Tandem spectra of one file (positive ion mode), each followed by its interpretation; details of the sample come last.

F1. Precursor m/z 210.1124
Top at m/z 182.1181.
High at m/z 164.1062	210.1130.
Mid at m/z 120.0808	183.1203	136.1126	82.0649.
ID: C11H16NO3+; most likely C11H15NO3 as [M+H]+. No structure assigned. Elutes at 178 s.
Assigned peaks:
- 82.0649 C5H8N+
- 120.0808 C8H10N+ loss of C3H6O3
- 136.1126 C9H14N+ loss of C2H2O3
- 164.1062 C10H14NO+ loss of CH2O2
- 182.1181 C10H16NO2+ loss of CO
- 210.1130 precursor

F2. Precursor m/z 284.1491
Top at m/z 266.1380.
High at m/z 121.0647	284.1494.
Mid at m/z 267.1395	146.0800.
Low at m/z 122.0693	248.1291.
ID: C14H22NO5+; most likely C14H21NO5 as [M+H]+. No structure assigned. Elutes at 34 s.
Assigned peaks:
- 121.0647 C8H9O+
- 146.0800 C6H12NO3+
- 266.1380 C14H20NO4+ loss of H2O
- 284.1494 precursor

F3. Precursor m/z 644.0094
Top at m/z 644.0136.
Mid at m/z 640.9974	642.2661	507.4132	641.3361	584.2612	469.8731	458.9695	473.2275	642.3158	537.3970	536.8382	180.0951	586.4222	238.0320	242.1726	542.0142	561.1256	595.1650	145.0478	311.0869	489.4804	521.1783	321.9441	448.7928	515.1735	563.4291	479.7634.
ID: No confident match or formula. Elutes at 184 s.

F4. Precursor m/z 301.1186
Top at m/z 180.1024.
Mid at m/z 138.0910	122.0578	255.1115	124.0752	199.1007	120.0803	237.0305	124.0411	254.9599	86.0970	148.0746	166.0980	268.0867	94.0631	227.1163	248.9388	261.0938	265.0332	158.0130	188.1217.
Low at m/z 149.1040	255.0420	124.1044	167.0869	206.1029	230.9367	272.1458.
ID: Best ion formula, uncertain: C16H17N2O4+. Elutes at 192 s.
Assigned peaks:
- 120.0803 C8H10N+
- 124.0752 C7H10NO+
- 138.0910 C8H12NO+
- 148.0746 C9H10NO+
- 167.0869 C13H11+
- 180.1024 C10H14NO2+
- 227.1163 C14H15N2O+ loss of C2H2O3
- 255.1115 C15H15N2O2+ loss of CH2O2

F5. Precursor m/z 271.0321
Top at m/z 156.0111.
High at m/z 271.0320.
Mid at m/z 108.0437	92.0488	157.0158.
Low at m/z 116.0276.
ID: sulfamethizole, C9H10N4O2S2, [M+H]+, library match (level 2). SMILES c1(S(=O)(=O)Nc2nnc(C)s2)ccc(N)cc1. Compound class: Benzenoids > Benzene and substituted derivatives. Elutes at 132 s.
Assigned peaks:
- 92.0488 C6H6N+ from *c1ccc(N)cc1
- 108.0437 C6H6NO+
- 116.0276 C3H6N3S+
- 156.0111 C6H6NO2S+ from *S(=O)(=O)c1ccc(N)cc1
- 271.0320 precursor

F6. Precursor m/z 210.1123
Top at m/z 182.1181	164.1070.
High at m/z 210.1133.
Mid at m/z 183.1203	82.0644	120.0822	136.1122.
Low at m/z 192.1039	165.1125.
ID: C11H16NO3+; most likely C11H15NO3 as [M+H]+. No structure assigned. Elutes at 180 s.
Assigned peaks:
- 82.0644 C5H8N+
- 136.1122 C9H14N+ loss of C2H2O3
- 164.1070 C10H14NO+ loss of CH2O2
- 182.1181 C10H16NO2+ loss of CO
- 210.1133 precursor

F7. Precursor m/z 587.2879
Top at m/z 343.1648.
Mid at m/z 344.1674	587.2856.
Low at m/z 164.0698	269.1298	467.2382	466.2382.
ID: C33H39N4O6+; most likely C33H38N4O6 as [M+H]+. No structure assigned. Class: Tetrapyrroles and derivatives. Elutes at 213 s.
Assigned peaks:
- 343.1648 C19H23N2O4+
- 587.2856 precursor
Structure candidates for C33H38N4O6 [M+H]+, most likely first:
- C=CC1=C(C)C(Cc2[nH]c(C=C3N=C(CC4NC(=O)C(C)=C4C=C)C(C)=C3CCC(=O)O)c(CCC(=O)O)c2C)NC1=O (in silico) 0.13
- other 0.87

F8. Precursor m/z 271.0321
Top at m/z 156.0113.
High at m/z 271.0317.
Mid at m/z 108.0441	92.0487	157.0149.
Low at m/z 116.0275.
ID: Level 2: sulfamethizole | C9H10N4O2S2 | [M+H]+ | Cc1nnc(NS(=O)(=O)c2ccc(N)cc2)s1. (Benzenoids > Benzene and substituted derivatives). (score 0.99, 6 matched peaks). Elutes at 133 s.
Assigned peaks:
- 92.0487 C6H6N+ from *c1ccc(N)cc1
- 108.0441 C6H6NO+
- 116.0275 C3H6N3S+
- 156.0113 C6H6NO2S+ from *S(=O)(=O)c1ccc(N)cc1
- 271.0317 precursor

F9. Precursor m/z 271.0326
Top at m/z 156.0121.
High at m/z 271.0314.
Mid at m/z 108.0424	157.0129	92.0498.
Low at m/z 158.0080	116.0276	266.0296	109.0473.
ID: sulfamethizole, Cc1nnc(NS(=O)(=O)c2ccc(N)cc2)s1; C9H10N4O2S2, [M+H]+. No standard was run. Class: Benzene and substituted derivatives. Elutes at 130 s.
Assigned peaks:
- 92.0498 C6H6N+ from *c1ccc(N)cc1
- 116.0276 C3H6N3S+
- 156.0121 C6H6NO2S+ from *S(=O)(=O)c1ccc(N)cc1
- 271.0314 precursor
Structure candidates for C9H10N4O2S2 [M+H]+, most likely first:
- sulfamethizole, Cc1nnc(NS(=O)(=O)c2ccc(N)cc2)s1 0.90
- other 0.10

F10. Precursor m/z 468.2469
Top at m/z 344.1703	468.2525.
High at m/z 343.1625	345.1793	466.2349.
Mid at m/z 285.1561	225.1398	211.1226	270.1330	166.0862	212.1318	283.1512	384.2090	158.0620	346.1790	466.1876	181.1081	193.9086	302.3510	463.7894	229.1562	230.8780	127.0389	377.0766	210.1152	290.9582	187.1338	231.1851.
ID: No confident match or formula. Elutes at 198 s.

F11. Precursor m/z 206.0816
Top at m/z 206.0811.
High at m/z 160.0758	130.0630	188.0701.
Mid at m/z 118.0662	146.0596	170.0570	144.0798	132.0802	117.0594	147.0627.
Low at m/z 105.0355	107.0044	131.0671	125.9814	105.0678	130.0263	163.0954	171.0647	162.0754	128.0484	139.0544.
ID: [M+H]+ of Indolelactic acid (C11H11NO3); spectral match. O=C(O)C(O)Cc1c[nH]c2ccccc12. Class: Organoheterocyclic compounds / Indoles and derivatives. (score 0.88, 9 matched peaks). Elutes at 153 s.
Assigned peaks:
- 118.0662 C8H8N+ from *c1c[nH]c2ccccc12
- 132.0802 C9H10N+ from *Cc1c[nH]c2ccccc12
- 144.0798 C10H10N+ loss of CH2O3
- 146.0596 C9H8NO+ loss of C2H4O2
- 160.0758 C10H10NO+ loss of CH2O2
- 188.0701 C11H10NO2+ loss of H2O
- 206.0811 precursor

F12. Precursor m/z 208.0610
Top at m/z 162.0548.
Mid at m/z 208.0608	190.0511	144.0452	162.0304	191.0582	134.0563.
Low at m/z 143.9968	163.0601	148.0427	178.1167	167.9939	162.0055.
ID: C10H10NO4+; most likely C10H9NO4 as [M+H]+. No structure assigned. Elutes at 92 s.
Assigned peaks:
- 144.0452 C9H6NO+ loss of CH2O2 + H2O
- 162.0548 C9H8NO2+ loss of CH2O2
- 190.0511 C10H8NO3+ loss of H2O
- 208.0608 precursor
Structure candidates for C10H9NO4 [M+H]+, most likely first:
- 2-(6-hydroxy-2-oxo-1,3-dihydroindol-3-yl)acetic acid, O=C(O)CC1C(=O)Nc2cc(O)ccc21 0.08
- 2-(7-hydroxy-2-oxo-1,3-dihydroindol-3-yl)acetic acid, O=C(O)CC1C(=O)Nc2c(O)cccc21 0.07
- 2-(5-hydroxy-2-oxo-1,3-dihydroindol-3-yl)acetic acid, O=C(O)CC1C(=O)Nc2ccc(O)cc21 (in silico) 0.05
- other 0.80

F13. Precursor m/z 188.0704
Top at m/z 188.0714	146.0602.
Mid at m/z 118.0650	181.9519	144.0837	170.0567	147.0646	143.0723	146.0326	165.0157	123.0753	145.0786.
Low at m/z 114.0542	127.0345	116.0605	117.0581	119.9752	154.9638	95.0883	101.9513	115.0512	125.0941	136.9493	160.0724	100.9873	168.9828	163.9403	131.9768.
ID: The ion is C11H10NO2+. Class: Indoles and derivatives. Elutes at 54 s.
Assigned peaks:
- 118.0650 C8H8N+ loss of C3H2O2
- 146.0602 C9H8NO+ loss of C2H2O
- 188.0714 precursor

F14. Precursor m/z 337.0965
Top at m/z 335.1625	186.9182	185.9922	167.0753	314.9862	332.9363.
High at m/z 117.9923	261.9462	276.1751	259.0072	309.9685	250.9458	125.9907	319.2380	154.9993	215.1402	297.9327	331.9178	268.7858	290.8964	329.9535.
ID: Unassigned. Elutes at 86 s.

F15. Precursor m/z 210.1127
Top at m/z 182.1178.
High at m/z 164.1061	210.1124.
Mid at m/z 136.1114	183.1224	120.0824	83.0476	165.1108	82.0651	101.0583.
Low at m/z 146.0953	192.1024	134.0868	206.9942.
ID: C11H16NO3+; most likely C11H15NO3 as [M+H]+. No structure assigned. Elutes at 178 s.
Assigned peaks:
- 82.0651 C5H8N+
- 136.1114 C9H14N+ loss of C2H2O3
- 146.0953 C10H12N+ loss of CH2O2 + H2O
- 164.1061 C10H14NO+ loss of CH2O2
- 182.1178 C10H16NO2+ loss of CO
- 210.1124 precursor

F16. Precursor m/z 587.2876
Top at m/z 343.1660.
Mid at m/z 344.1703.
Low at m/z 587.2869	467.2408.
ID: C33H39N4O6+; most likely C33H38N4O6 as [M+H]+. No structure assigned. Class: Tetrapyrroles and derivatives. Elutes at 215 s.
Assigned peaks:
- 343.1660 C19H23N2O4+
- 587.2869 precursor
Structure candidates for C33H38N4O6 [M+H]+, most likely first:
- C=CC1=C(C)C(Cc2[nH]c(C=C3N=C(CC4NC(=O)C(C)=C4C=C)C(C)=C3CCC(=O)O)c(CCC(=O)O)c2C)NC1=O (in silico) 0.13
- other 0.87

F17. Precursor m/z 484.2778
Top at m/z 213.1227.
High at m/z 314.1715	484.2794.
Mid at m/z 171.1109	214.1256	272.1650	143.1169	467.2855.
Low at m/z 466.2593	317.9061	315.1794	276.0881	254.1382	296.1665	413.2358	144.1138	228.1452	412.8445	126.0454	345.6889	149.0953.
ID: C22H38N5O7+; most likely C22H37N5O7 as [M+H]+. No structure assigned. Elutes at 110 s.
Assigned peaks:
- 213.1227 C10H17N2O3+
- 272.1650 C17H22NO2+
- 314.1715 C14H24N3O5+
- 315.1794 C16H27O6+
- 484.2794 precursor

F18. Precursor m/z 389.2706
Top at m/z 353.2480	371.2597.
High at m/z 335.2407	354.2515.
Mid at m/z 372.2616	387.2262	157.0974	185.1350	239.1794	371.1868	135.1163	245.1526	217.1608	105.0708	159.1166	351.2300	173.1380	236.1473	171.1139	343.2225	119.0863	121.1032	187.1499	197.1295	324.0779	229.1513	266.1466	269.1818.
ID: The ion is C24H37O4+. Class: Steroids and steroid derivatives. Elutes at 216 s.
Assigned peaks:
- 105.0708 C8H9+
- 119.0863 C9H11+
- 135.1163 C10H15+
- 159.1166 C12H15+
- 239.1794 C18H23+
- 245.1526 C16H21O2+
- 353.2480 C24H33O2+ loss of 2 H2O
- 371.2597 C24H35O3+ loss of H2O
Structure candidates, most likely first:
- 3,12-Diketocholanic acid, CC(CCC(=O)O)C1CCC2C3CCC4CC(=O)CCC4(C)C3CC(=O)C12C as [M+H]+ 0.07
- 7-Ketodeoxycholic acid, CC(CCC(=O)O)C1CCC2C3C(=O)CC4CC(O)CCC4(C)C3CC(O)C12C as [M+H-H2O]+ 0.05
- 3,7-Diketocholanic acid, CC(CCC(=O)O)C1CCC2C3C(=O)CC4CC(=O)CCC4(C)C3CCC12C as [M+H]+ 0.04
- other 0.84

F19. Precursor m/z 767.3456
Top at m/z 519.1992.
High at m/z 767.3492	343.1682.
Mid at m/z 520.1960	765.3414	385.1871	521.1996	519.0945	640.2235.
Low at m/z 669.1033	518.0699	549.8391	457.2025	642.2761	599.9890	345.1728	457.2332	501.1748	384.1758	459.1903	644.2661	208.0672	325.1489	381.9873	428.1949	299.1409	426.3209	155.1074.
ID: No confident match or formula. Elutes at 204 s.

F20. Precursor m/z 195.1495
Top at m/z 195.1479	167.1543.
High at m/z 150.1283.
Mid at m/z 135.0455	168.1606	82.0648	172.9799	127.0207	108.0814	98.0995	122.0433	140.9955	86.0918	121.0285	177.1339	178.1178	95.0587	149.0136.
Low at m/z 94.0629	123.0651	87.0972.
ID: The ion is C11H19N2O+. Elutes at 111 s.
Assigned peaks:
- 82.0648 C5H8N+
- 108.0814 C7H10N+ loss of C4H9NO
- 150.1283 C10H16N+ loss of CH3NO
- 167.1543 C10H19N2+ loss of CO
- 195.1479 precursor

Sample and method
Organism: Homo sapiens
MS platform: impact
Run details: material: feces; time: day 0; method: C18 reverse phase, ESI positive, Maxis Impact HD; extract: ethanol-water (9:1); clinical group: healthy
Project: Malawi Legume Study
Repository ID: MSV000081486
